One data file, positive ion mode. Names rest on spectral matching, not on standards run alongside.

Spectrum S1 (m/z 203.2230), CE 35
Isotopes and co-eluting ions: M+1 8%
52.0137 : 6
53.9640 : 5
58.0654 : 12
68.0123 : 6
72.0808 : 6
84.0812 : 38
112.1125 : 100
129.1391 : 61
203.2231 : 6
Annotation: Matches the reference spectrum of Spermine. Formula C10H26N4, ion [M+H]+, structure N(CCCN)CCCCNCCCN. (Organonitrogen compounds). tR 19.4 min.
Annotated peaks: 203.2231: precursor; 129.1391: C7H17N2+ from *CCCCNCCCN; 84.0812: C5H10N+; 72.0808: C4H10N+; 58.0654: C3H8N+

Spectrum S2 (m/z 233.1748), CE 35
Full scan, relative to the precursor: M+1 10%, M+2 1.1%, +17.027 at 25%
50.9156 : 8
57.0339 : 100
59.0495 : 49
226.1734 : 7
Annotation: Ion formula C12H25O4+; adduct and structure open. tR 19.5 min.
Annotated peaks: 59.0495: C3H7O+; 57.0339: C3H5O+
Chance of each structure: Tetrapropylene glycol, CC(O)COC(C)COC(C)COC(C)CO as [M+H-H2O]+ (10%); 3-[3-(3-prop-2-enoxypropoxy)propoxy]propan-1-ol, C=CCOCCCOCCCOCCCO as [M+H]+ (5%); none of these (85%)

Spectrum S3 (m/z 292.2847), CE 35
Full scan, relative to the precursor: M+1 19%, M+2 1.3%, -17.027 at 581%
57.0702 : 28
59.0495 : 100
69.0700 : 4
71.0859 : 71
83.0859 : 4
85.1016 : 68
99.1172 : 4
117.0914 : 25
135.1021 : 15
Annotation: Ion C16H38NO3+, likely [M+NH4]+ of C16H34O3; structure open. tR 19.5 min.
Annotated peaks: 135.1021: C6H15O3+; 117.0914: C6H13O2+; 99.1172: C7H15+; 85.1016: C6H13+; 83.0859: C6H11+; 71.0859: C5H11+; 69.0700: C5H9+; 59.0495: C3H7O+; 57.0702: C4H9+

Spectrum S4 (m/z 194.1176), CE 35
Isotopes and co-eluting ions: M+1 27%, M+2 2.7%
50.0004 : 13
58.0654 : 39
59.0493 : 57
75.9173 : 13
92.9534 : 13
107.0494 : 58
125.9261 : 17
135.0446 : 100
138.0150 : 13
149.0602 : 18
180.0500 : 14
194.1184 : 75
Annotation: Ion formula C11H16NO2+; adduct and structure open. tR 19.5 min.
Annotated peaks: 194.1184: precursor; 149.0602: C9H9O2+ loss of C2H7N; 135.0446: C8H7O2+ loss of C3H9N; 107.0494: C7H7O+ loss of C4H9NO; 59.0493: C3H7O+; 58.0654: C3H8N+
Chance of each structure for C11H16NO2 [M]+: (4-carboxyphenyl)methyl-trimethylazanium, C[N+](C)(C)Cc1ccc(C(=O)O)cc1 (33%); none of these (67%)

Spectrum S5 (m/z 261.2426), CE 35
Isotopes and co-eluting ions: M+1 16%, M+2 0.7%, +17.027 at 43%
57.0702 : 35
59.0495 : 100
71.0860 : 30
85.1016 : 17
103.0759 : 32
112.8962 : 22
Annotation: Ion C15H33O3+, likely [M+H]+ of C15H32O3; structure open. Class: Organooxygen compounds. tR 19.5 min.
Annotated peaks: 103.0759: C5H11O2+; 85.1016: C6H13+; 71.0860: C5H11+; 59.0495: C3H7O+; 57.0702: C4H9+
Chance of each structure for C15H32O3 [M+H]+: 1-[2-(2-methoxyethoxy)ethoxy]decane, CCCCCCCCCCOCCOCCOC (45%); none of these (55%)

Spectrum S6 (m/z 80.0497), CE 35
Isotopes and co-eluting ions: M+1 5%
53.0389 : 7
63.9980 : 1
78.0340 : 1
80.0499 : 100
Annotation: Ion formula C5H6N+; adduct and structure open. tR 19.5 min.
Annotated peaks: 80.0499: precursor; 53.0389: C4H5+ loss of HCN

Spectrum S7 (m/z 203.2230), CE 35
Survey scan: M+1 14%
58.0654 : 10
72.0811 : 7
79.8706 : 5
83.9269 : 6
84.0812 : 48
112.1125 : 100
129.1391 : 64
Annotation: Level 2: Spermine | C10H26N4 | [M+H]+ | NCCCNCCCCNCCCN. Compound class: Organic nitrogen compounds > Organonitrogen compounds. tR 19.5 min.
Annotated peaks: 129.1391: C7H17N2+ from *CCCCNCCCN; 84.0812: C5H10N+; 72.0811: C4H10N+; 58.0654: C3H8N+

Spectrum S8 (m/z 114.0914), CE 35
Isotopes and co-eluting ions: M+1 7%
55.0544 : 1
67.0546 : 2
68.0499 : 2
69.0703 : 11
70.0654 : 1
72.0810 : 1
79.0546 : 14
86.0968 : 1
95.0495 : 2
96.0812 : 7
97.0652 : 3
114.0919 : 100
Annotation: Ion formula C6H12NO+; adduct and structure open. tR 19.5 min.
Annotated peaks: 114.0919: precursor; 97.0652: C6H9O+ loss of NH3; 96.0812: C6H10N+ loss of H2O; 86.0968: C5H12N+ loss of CO; 79.0546: C6H7+ loss of H2O + NH3; 72.0810: C4H10N+ loss of C2H2O; 70.0654: C4H8N+ loss of C2H4O; 69.0703: C5H9+ loss of CH3NO; 68.0499: C4H6N+ loss of C2H6O; 67.0546: C5H7+ loss of CH5NO; 55.0544: C4H7+ loss of C2H5NO

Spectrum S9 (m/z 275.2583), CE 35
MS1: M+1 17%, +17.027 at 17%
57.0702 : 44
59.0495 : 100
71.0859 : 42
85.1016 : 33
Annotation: Ion C16H35O3+, likely [M+H]+ of C16H34O3; structure open. tR 19.5 min.
Annotated peaks: 85.1016: C6H13+; 71.0859: C5H11+; 59.0495: C3H7O+; 57.0702: C4H9+
Chance of each structure for C16H34O3 [M+H]+: 1-(1-decoxypropan-2-yloxy)propan-2-ol, CCCCCCCCCCOCC(C)OCC(C)O (11%); CC(C)CCCC(C)CCOCC(C)OCC(C)O (in silico) (8%); none of these (81%)

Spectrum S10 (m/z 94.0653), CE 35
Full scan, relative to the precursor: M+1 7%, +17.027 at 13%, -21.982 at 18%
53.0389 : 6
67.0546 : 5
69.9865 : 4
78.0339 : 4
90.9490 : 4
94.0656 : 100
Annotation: Ion formula C6H8N+; adduct and structure open. tR 19.5 min.
Annotated peaks: 94.0656: precursor; 78.0339: C5H4N+ loss of CH4; 67.0546: C5H7+ loss of HCN; 53.0389: C4H5+ loss of C2H3N

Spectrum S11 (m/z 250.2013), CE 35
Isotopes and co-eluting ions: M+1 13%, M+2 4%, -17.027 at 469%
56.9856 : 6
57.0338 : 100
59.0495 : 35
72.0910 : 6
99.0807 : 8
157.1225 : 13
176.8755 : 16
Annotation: Ion formula probably C12H28NO4+. tR 19.5 min.
Annotated peaks: 157.1225: C9H17O2+ loss of C3H11NO2; 99.0807: C6H11O+; 59.0495: C3H7O+; 57.0338: C3H5O+

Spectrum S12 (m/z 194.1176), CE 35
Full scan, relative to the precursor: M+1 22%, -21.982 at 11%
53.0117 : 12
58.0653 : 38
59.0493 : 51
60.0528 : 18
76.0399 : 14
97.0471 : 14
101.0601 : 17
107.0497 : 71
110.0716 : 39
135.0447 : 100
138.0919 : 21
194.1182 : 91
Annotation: Ion formula C11H16NO2+; adduct and structure open. tR 19.5 min.
Annotated peaks: 194.1182: precursor; 138.0919: C8H12NO+ loss of C3H4O; 135.0447: C8H7O2+ loss of C3H9N; 107.0497: C7H7O+ loss of C4H9NO; 101.0601: C5H9O2+ loss of C6H7N; 76.0399: C2H6NO2+; 59.0493: C3H7O+; 58.0653: C3H8N+
Chance of each structure for C11H16NO2 [M]+: (4-carboxyphenyl)methyl-trimethylazanium, C[N+](C)(C)Cc1ccc(C(=O)O)cc1 (33%); none of these (67%)

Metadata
Sample origin: Vibrio cholerae
Acquired on: Thermo Fusion Orbitrap
Study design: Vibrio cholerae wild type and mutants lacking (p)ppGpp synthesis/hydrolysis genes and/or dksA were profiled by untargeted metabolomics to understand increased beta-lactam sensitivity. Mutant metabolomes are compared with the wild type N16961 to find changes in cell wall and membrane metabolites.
Run details: genotype: wild type; strain: N16961 background; method: hilic pos; material: bacterial cells
Data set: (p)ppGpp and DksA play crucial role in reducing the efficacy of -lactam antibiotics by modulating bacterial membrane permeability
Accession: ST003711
